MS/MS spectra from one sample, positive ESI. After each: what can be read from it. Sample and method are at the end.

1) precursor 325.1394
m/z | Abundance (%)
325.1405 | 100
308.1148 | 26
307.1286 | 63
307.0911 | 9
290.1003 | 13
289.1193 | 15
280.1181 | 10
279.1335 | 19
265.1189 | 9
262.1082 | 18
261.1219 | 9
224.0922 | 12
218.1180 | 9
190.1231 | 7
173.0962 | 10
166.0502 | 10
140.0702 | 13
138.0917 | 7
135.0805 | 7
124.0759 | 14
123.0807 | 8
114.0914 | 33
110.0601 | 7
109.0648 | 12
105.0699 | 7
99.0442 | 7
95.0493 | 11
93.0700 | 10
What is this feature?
Composition C15H21N2O6+; not identified further. RT = 2.7 min.
Peak assignments: 93.0700 = C7H9+; 95.0493 = C6H7O+; 99.0442 = C5H7O2+; 105.0699 = C8H9+; 109.0648 = C7H9O+; 110.0601 = C6H8NO+; 114.0914 = C6H12NO+; 124.0759 = C7H10NO+; 135.0805 = C9H11O+; 138.0917 = C8H12NO+; 140.0702 = C7H10NO2+; 166.0502 = C8H8NO3+; 173.0962 = C12H13O+; 190.1231 = C12H16NO+; 218.1180 = C13H16NO2+; 224.0922 = C11H14NO4+; 262.1082 = C14H16NO4+; 265.1189 = C13H17N2O4+; 279.1335 = C14H19N2O4+; 280.1181 = C14H18NO5+; 289.1193 = C15H17N2O4+; 307.1286 = C15H19N2O5+; 325.1405 = precursor

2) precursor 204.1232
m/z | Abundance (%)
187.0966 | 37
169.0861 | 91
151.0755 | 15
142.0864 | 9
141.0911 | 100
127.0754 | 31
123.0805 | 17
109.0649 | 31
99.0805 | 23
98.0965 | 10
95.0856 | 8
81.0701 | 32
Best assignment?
Composition C9H18NO4+; not identified further. RT = 2.4 min.
Peak assignments: 81.0701 = C6H9+; 95.0856 = C7H11+; 99.0805 = C6H11O+; 109.0649 = C7H9O+; 127.0754 = C7H11O2+; 141.0911 = C8H13O2+; 151.0755 = C9H11O2+; 169.0861 = C9H13O3+; 187.0966 = C9H15O4+

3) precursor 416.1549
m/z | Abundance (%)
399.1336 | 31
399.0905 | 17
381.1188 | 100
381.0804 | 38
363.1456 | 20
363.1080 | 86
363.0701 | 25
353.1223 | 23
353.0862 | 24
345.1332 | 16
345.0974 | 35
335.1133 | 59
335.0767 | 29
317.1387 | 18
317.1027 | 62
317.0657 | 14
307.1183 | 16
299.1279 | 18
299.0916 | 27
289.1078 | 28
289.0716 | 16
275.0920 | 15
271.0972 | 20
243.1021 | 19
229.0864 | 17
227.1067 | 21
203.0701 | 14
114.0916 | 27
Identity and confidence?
Composition C18H26NO10+; not identified further. RT = 2.5 min.
Peak assignments: 203.0701 = C12H11O3+; 227.1067 = C15H15O2+; 243.1021 = C15H15O3+; 271.0972 = C16H15O4+; 275.0920 = C15H15O5+; 289.0716 = C15H13O6+; 289.1078 = C16H17O5+; 299.0916 = C17H15O5+; 307.1183 = C16H19O6+; 317.0657 = C16H13O7+; 317.1027 = C17H17O6+; 335.0767 = C16H15O8+; 335.1133 = C17H19O7+; 345.0974 = C18H17O7+; 353.0862 = C16H17O9+; 353.1223 = C17H21O8+; 363.1080 = C18H19O8+; 381.1188 = C18H21O9+

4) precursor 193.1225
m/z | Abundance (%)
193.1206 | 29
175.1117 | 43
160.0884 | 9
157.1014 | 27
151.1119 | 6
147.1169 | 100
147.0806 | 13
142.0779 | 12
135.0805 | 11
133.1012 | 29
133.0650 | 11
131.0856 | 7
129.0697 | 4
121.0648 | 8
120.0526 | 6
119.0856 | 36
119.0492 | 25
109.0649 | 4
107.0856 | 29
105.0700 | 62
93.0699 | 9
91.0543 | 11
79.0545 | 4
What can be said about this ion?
Composition C12H17O2+; not identified further. RT = 2.8 min.
Peak assignments: 79.0545 = C6H7+; 91.0543 = C7H7+; 93.0699 = C7H9+; 105.0700 = C8H9+; 107.0856 = C8H11+; 109.0649 = C7H9O+; 119.0492 = C8H7O+; 119.0856 = C9H11+; 121.0648 = C8H9O+; 129.0697 = C10H9+; 131.0856 = C10H11+; 133.0650 = C9H9O+; 133.1012 = C10H13+; 135.0805 = C9H11O+; 142.0779 = C11H10+•; 147.0806 = C10H11O+; 147.1169 = C11H15+; 151.1119 = C10H15O+; 157.1014 = C12H13+; 175.1117 = C12H15O+; 193.1206 = precursor

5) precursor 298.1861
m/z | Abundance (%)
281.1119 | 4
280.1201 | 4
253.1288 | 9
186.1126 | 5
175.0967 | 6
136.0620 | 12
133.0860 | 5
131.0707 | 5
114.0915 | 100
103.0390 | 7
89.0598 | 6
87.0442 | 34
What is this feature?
Composition C12H28NO7+; not identified further. RT = 2.5 min.
Peak assignments: 87.0442 = C4H7O2+; 89.0598 = C4H9O2+; 103.0390 = C4H7O3+; 131.0707 = C6H11O3+; 133.0860 = C6H13O3+; 186.1126 = C9H16NO3+; 253.1288 = C10H21O7+

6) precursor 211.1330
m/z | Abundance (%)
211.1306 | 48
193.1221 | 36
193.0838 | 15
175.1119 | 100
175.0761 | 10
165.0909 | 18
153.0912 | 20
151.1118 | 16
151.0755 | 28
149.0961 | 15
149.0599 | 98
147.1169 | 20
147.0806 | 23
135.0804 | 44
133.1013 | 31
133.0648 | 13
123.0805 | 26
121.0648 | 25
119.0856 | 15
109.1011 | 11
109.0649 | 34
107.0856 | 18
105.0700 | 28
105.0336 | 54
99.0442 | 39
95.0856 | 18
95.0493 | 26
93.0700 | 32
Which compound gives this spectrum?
Composition C12H19O3+; not identified further. RT = 2.8 min.
Peak assignments: 93.0700 = C7H9+; 95.0493 = C6H7O+; 95.0856 = C7H11+; 99.0442 = C5H7O2+; 105.0336 = C7H5O+; 105.0700 = C8H9+; 107.0856 = C8H11+; 109.0649 = C7H9O+; 109.1011 = C8H13+; 119.0856 = C9H11+; 121.0648 = C8H9O+; 133.0648 = C9H9O+; 133.1013 = C10H13+; 135.0804 = C9H11O+; 147.0806 = C10H11O+; 147.1169 = C11H15+; 149.0599 = C9H9O2+; 149.0961 = C10H13O+; 151.0755 = C9H11O2+; 151.1118 = C10H15O+; 153.0912 = C9H13O2+; 165.0909 = C10H13O2+; 175.1119 = C12H15O+; 193.1221 = C12H17O2+; 211.1306 = precursor

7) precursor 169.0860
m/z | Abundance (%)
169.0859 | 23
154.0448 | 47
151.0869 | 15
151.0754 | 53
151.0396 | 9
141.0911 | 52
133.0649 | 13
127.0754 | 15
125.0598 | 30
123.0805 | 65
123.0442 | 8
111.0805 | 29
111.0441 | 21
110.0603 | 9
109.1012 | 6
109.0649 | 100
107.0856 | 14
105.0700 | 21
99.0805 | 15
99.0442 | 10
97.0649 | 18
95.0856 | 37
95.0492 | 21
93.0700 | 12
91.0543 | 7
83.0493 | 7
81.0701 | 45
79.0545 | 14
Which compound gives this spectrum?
Composition C9H13O3+; not identified further. RT = 2.4 min.
Peak assignments: 79.0545 = C6H7+; 81.0701 = C6H9+; 83.0493 = C5H7O+; 91.0543 = C7H7+; 93.0700 = C7H9+; 95.0492 = C6H7O+; 95.0856 = C7H11+; 97.0649 = C6H9O+; 99.0442 = C5H7O2+; 99.0805 = C6H11O+; 105.0700 = C8H9+; 107.0856 = C8H11+; 109.0649 = C7H9O+; 111.0441 = C6H7O2+; 111.0805 = C7H11O+; 123.0442 = C7H7O2+; 125.0598 = C7H9O2+; 127.0754 = C7H11O2+; 133.0649 = C9H9O+; 141.0911 = C8H13O2+; 151.0754 = C9H11O2+; 169.0859 = precursor

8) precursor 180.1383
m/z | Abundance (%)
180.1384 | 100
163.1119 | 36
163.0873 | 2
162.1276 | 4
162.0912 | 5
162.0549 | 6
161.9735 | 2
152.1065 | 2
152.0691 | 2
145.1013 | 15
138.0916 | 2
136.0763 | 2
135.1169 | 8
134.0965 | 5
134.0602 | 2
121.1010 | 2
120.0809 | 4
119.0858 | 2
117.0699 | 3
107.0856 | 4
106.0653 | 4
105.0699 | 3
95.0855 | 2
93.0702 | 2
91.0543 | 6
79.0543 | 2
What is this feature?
Composition C11H18NO+; not identified further. RT = 2.3 min.
Peak assignments: 79.0543 = C6H7+; 91.0543 = C7H7+; 93.0702 = C7H9+; 95.0855 = C7H11+; 105.0699 = C8H9+; 106.0653 = C7H8N+; 107.0856 = C8H11+; 117.0699 = C9H9+; 119.0858 = C9H11+; 120.0809 = C8H10N+; 134.0965 = C9H12N+; 135.1169 = C10H15+; 136.0763 = C8H10NO+; 138.0916 = C8H12NO+; 145.1013 = C11H13+; 152.1065 = C9H14NO+; 162.1276 = C11H16N+; 163.1119 = C11H15O+; 180.1384 = precursor

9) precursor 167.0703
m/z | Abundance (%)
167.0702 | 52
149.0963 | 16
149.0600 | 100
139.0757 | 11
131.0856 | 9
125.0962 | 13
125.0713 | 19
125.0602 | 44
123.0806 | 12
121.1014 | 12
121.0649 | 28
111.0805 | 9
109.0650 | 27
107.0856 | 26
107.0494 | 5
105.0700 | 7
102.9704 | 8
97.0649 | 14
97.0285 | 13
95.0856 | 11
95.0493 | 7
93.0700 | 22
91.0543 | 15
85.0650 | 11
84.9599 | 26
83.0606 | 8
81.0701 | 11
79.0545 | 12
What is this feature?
Composition C9H11O3+; not identified further. RT = 2.8 min.
Peak assignments: 79.0545 = C6H7+; 81.0701 = C6H9+; 85.0650 = C5H9O+; 91.0543 = C7H7+; 93.0700 = C7H9+; 95.0493 = C6H7O+; 95.0856 = C7H11+; 97.0285 = C5H5O2+; 97.0649 = C6H9O+; 105.0700 = C8H9+; 107.0494 = C7H7O+; 109.0650 = C7H9O+; 111.0805 = C7H11O+; 121.0649 = C8H9O+; 125.0602 = C7H9O2+; 139.0757 = C8H11O2+; 149.0600 = C9H9O2+; 167.0702 = precursor

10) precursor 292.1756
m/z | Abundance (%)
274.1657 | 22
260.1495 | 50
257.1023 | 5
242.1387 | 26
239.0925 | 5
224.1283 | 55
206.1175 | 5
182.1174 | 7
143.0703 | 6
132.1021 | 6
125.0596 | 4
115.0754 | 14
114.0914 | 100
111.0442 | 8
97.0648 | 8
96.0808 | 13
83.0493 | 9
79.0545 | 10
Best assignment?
C13H26NO6+; most likely C13H25NO6 as [M+H]+. No structure assigned. RT = 2.5 min.
Peak assignments: 79.0545 = C6H7+; 83.0493 = C5H7O+; 96.0808 = C6H10N+; 97.0648 = C6H9O+; 111.0442 = C6H7O2+; 114.0914 = C6H12NO+; 115.0754 = C6H11O2+; 125.0596 = C7H9O2+; 132.1021 = C6H14NO2+; 143.0703 = C7H11O3+; 182.1174 = C10H16NO2+; 206.1175 = C12H16NO2+; 224.1283 = C12H18NO3+; 242.1387 = C12H20NO4+; 260.1495 = C12H22NO5+; 274.1657 = C13H24NO5+

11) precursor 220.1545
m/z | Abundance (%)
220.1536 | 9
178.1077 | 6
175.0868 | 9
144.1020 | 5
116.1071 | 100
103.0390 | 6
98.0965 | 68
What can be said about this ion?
Composition C10H22NO4+; not identified further. RT = 2.9 min.
Peak assignments: 98.0965 = C6H12N+; 103.0390 = C4H7O3+; 116.1071 = C6H14NO+; 144.1020 = C7H14NO2+; 178.1077 = C7H16NO4+; 220.1536 = precursor

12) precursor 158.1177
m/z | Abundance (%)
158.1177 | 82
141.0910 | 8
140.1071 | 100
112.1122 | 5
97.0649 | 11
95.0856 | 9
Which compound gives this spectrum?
C8H16NO2+; most likely C8H15NO2 as [M+H]+. No structure assigned. RT = 2.9 min.
Peak assignments: 95.0856 = C7H11+; 97.0649 = C6H9O+; 112.1122 = C7H14N+; 140.1071 = C8H14NO+; 141.0910 = C8H13O2+; 158.1177 = precursor

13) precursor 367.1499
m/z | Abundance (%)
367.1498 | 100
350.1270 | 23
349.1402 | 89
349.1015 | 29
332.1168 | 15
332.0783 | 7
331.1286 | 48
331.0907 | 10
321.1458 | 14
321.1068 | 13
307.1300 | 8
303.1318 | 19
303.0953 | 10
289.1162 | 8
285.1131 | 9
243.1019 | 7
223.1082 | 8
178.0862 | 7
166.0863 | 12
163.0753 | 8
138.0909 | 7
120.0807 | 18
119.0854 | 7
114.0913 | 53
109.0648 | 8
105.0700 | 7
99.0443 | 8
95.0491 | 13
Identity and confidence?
C17H23N2O7+; most likely C17H22N2O7 as [M+H]+. No structure assigned. RT = 2.6 min.
Chance of each structure for C17H22N2O7 [M+H]+: O=C(O)CCCC(NCC(=O)NC(Cc1ccccc1)C(=O)O)C(=O)O (in silico) 0.12; something else 0.88
Peak assignments: 95.0491 = C6H7O+; 99.0443 = C5H7O2+; 105.0700 = C8H9+; 109.0648 = C7H9O+; 114.0913 = C6H12NO+; 119.0854 = C9H11+; 120.0807 = C8H10N+; 138.0909 = C8H12NO+; 163.0753 = C10H11O2+; 166.0863 = C9H12NO2+; 178.0862 = C10H12NO2+; 223.1082 = C11H15N2O3+; 243.1019 = C15H15O3+; 303.1318 = C13H21NO7+•; 307.1300 = C15H19N2O5+; 331.1286 = C17H19N2O5+; 349.1402 = C17H21N2O6+; 367.1498 = precursor

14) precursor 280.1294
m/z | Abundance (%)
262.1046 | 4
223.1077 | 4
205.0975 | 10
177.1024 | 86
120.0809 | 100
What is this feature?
C13H18N3O4+; most likely C13H17N3O4 as [M+H]+. No structure assigned. Class: Carboxylic acids and derivatives. RT = 2.4 min.
Chance of each structure for C13H17N3O4 [M+H]+: Gly-Phe-Gly, NCC(=O)NC(Cc1ccccc1)C(=O)NCC(=O)O 0.16; Gly-Gly-Phe, NCC(=O)NCC(=O)NC(Cc1ccccc1)C(=O)O 0.07; Phe-Gly-Gly, NC(Cc1ccccc1)C(=O)NCC(=O)NCC(=O)O 0.06; something else 0.71
Peak assignments: 120.0809 = C8H10N+; 177.1024 = C10H13N2O+; 205.0975 = C11H13N2O2+; 223.1077 = C11H15N2O3+

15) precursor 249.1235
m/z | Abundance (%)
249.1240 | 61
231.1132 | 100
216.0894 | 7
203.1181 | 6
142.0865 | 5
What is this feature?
C13H17N2O3+; most likely C13H16N2O3 as [M+H]+. No structure assigned. RT = 2.9 min.
Chance of each structure for C13H16N2O3 [M+H]+: CC1=C(N2CC2)C(=O)C(CCO)=C(N2CC2)C1=O 0.06; Cc1c(CO)c2c(n1C)C(=O)C=C(N(C)C)C2=O 0.06; something else 0.88
Peak assignments: 142.0865 = C7H12NO2+; 203.1181 = C12H15N2O+; 231.1132 = C13H15N2O2+; 249.1240 = precursor

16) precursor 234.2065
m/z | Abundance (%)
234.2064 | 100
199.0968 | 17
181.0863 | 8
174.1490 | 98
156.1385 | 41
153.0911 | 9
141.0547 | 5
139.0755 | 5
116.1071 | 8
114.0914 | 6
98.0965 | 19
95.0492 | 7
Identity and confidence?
C12H28NO3+; most likely C12H27NO3 as [M+H]+. No structure assigned. Class: Organooxygen compounds. RT = 2.5 min.
Peak assignments: 95.0492 = C6H7O+; 98.0965 = C6H12N+; 114.0914 = C6H12NO+; 116.1071 = C6H14NO+; 156.1385 = C9H18NO+; 174.1490 = C9H20NO2+; 234.2064 = precursor

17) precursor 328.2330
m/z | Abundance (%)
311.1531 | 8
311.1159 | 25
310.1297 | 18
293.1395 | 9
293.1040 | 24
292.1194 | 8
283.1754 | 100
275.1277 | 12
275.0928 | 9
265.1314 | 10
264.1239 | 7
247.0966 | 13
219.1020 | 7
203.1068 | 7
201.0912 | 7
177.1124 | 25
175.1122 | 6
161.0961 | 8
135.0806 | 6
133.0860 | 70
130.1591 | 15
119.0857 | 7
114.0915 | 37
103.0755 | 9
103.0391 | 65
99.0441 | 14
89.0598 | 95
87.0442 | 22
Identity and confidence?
Composition C14H34NO7+; not identified further. Class: Organooxygen compounds. RT = 2.9 min.
Peak assignments: 87.0442 = C4H7O2+; 89.0598 = C4H9O2+; 99.0441 = C5H7O2+; 103.0391 = C4H7O3+; 103.0755 = C5H11O2+; 119.0857 = C9H11+; 133.0860 = C6H13O3+; 135.0806 = C9H11O+; 161.0961 = C11H13O+; 175.1122 = C12H15O+; 177.1124 = C8H17O4+; 283.1754 = C12H27O7+

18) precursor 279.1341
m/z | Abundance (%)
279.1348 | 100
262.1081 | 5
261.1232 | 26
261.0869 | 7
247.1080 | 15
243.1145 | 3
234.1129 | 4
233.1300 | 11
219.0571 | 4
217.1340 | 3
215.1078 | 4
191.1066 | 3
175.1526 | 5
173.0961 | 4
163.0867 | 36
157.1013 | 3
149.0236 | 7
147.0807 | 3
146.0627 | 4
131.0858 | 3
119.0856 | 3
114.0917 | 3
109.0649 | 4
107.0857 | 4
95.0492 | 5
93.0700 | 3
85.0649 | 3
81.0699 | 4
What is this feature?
Ion formula probably C14H19N2O4+. RT = 2.7 min.
Peak assignments: 81.0699 = C6H9+; 85.0649 = C5H9O+; 93.0700 = C7H9+; 95.0492 = C6H7O+; 107.0857 = C8H11+; 109.0649 = C7H9O+; 114.0917 = C6H12NO+; 119.0856 = C9H11+; 131.0858 = C10H11+; 147.0807 = C10H11O+; 149.0236 = C8H5O3+; 157.1013 = C12H13+; 163.0867 = C9H11N2O+; 173.0961 = C12H13O+; 191.1066 = C12H15O2+; 217.1340 = C13H17N2O+; 234.1129 = C13H16NO3+; 247.1080 = C13H15N2O3+; 261.1232 = C14H17N2O3+; 262.1081 = C14H16NO4+; 279.1348 = precursor

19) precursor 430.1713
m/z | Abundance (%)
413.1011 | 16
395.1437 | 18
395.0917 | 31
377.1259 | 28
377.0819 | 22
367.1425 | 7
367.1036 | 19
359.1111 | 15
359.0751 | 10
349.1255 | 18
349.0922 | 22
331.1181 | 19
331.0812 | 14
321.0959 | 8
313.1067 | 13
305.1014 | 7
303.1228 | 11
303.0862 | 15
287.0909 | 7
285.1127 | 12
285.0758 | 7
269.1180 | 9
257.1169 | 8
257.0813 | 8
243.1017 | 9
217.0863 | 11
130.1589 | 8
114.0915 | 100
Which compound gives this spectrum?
Composition C19H28NO10+; not identified further. RT = 2.6 min.
Peak assignments: 217.0863 = C13H13O3+; 257.1169 = C16H17O3+; 269.1180 = C17H17O3+; 285.0758 = C16H13O5+; 285.1127 = C17H17O4+; 287.0909 = C16H15O5+; 303.0862 = C16H15O6+; 303.1228 = C17H19O5+; 305.1014 = C16H17O6+; 313.1067 = C18H17O5+; 331.0812 = C17H15O7+; 331.1181 = C18H19O6+; 349.0922 = C17H17O8+; 367.1036 = C17H19O9+

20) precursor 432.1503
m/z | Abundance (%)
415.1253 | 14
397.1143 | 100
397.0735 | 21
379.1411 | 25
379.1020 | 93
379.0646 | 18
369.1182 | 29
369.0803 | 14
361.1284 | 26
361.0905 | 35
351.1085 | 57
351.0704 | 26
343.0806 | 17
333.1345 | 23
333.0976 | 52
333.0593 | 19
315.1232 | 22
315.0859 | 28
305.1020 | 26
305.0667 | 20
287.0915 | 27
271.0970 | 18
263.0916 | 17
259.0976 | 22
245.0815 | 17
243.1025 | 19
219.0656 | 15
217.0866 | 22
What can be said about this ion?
C18H26NO11+; most likely C18H22O11 as [M+NH4]+. No structure assigned. RT = 2.3 min.
Peak assignments: 217.0866 = C13H13O3+; 219.0656 = C12H11O4+; 243.1025 = C15H15O3+; 259.0976 = C15H15O4+; 263.0916 = C14H15O5+; 271.0970 = C16H15O4+; 287.0915 = C16H15O5+; 305.0667 = C15H13O7+; 305.1020 = C16H17O6+; 315.0859 = C17H15O6+; 333.0976 = C17H17O7+; 343.0806 = C18H15O7+; 351.0704 = C16H15O9+; 351.1085 = C17H19O8+; 369.1182 = C17H21O9+; 379.1020 = C18H19O9+; 397.1143 = C18H21O10+

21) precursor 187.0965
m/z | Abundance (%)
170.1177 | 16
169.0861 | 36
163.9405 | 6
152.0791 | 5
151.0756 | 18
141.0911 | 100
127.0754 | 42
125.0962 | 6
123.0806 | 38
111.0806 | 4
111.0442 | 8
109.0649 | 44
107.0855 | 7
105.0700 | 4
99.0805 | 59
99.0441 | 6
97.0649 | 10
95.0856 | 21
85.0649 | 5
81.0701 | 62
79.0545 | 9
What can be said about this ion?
C9H15O4+; most likely C9H14O4 as [M+H]+. No structure assigned. RT = 2.5 min.
Peak assignments: 79.0545 = C6H7+; 81.0701 = C6H9+; 85.0649 = C5H9O+; 95.0856 = C7H11+; 97.0649 = C6H9O+; 99.0441 = C5H7O2+; 99.0805 = C6H11O+; 105.0700 = C8H9+; 107.0855 = C8H11+; 109.0649 = C7H9O+; 111.0442 = C6H7O2+; 111.0806 = C7H11O+; 125.0962 = C8H13O+; 127.0754 = C7H11O2+; 141.0911 = C8H13O2+; 151.0756 = C9H11O2+; 169.0861 = C9H13O3+

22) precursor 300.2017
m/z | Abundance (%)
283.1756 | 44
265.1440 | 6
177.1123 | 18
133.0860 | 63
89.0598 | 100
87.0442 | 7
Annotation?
Hexaethylene glycol, OCCOCCOCCOCCOCCOCCO; C12H26O7, [M+NH4]+. No standard was run. Class: Organooxygen compounds. RT = 2.5 min.
Chance of each structure for C12H26O7 [M+NH4]+: Hexaethylene glycol, OCCOCCOCCOCCOCCOCCO 0.93; something else 0.07
Peak assignments: 87.0442 = C4H7O2+; 89.0598 = C4H9O2+; 133.0860 = C6H13O3+; 283.1756 = C12H27O7+

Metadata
Source given for the study: environmental samples
Instrument: Q Exactive
Study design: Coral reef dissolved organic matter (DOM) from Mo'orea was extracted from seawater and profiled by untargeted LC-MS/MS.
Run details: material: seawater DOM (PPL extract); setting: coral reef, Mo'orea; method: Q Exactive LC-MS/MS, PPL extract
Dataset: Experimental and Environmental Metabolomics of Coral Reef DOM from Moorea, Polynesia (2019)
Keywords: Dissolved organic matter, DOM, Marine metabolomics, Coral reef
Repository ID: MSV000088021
